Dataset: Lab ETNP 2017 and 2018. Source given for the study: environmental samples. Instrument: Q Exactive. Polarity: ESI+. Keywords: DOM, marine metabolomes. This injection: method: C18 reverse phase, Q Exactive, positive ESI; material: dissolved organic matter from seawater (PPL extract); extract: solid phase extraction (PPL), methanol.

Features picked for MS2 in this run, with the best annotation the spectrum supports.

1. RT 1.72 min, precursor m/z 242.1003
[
[91.054, 2] (C7H7+)
[96.081, 3] (C6H10N+)
[105.070, 2] (C8H9+)
[124.076, 3] (C7H10NO+)
[150.091, 2] (C9H12NO+)
[156.101, 3] (C8H14NO2+)
[164.106, 3]
[182.081, 3] (C9H12NO3+)
[182.117, 5]
[194.117, 4]
[196.132, 3]
[200.092, 2] (C9H14NO4+)
[201.073, 23] (C7H14NaO5+)
[206.117, 3]
[224.091, 5]
[224.126, 5]
[224.164, 6]
[242.099, 100] (C9H17NNaO5+ (precursor))
]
Likely formula C9H17NO5 ([M+Na]+, ion C9H17NNaO5+). Likely class: Organooxygen compounds. This ion alone may not settle the call. Estimated probability 0.92.

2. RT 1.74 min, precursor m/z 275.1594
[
[139.087, 100] (C7H11N2O+)
[140.070, 4] (C7H10NO2+)
[154.086, 24] (C8H12NO2+)
[163.087, 27] (C9H11N2O+)
[181.097, 45] (C9H13N2O2+)
[183.113, 8] (C9H15N2O2+)
[201.123, 7] (C9H17N2O3+)
[215.139, 10] (C10H19N2O3+)
[233.150, 20] (C10H21N2O4+)
[257.151, 4]
[275.160, 11] (C12H23N2O5+ (precursor))
]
Ion formula C12H23N2O5+; adduct and structure open. Estimated probability 0.95.

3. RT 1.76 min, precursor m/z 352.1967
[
[83.049, 11] (C5H7O+)
[85.029, 11] (C4H5O2+)
[86.060, 9] (C4H8NO+)
[87.044, 11] (C4H7O2+)
[88.076, 27] (C4H10NO+)
[98.060, 33] (C5H8NO+)
[99.044, 9] (C5H7O2+)
[102.055, 20] (C4H8NO2+)
[110.060, 10] (C6H8NO+)
[111.044, 10] (C6H7O2+)
[113.060, 9] (C6H9O2+)
[118.086, 18] (C5H12NO2+)
[132.101, 12] (C6H14NO2+)
[142.086, 18] (C7H12NO2+)
[160.097, 89] (C7H14NO3+)
[174.113, 100] (C8H16NO3+)
[192.123, 30] (C8H18NO4+)
[320.170, 14] (C14H26NO7+)
]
Likely formula C15H29NO8 ([M+H]+, ion C15H30NO8+). Estimated probability 0.97.
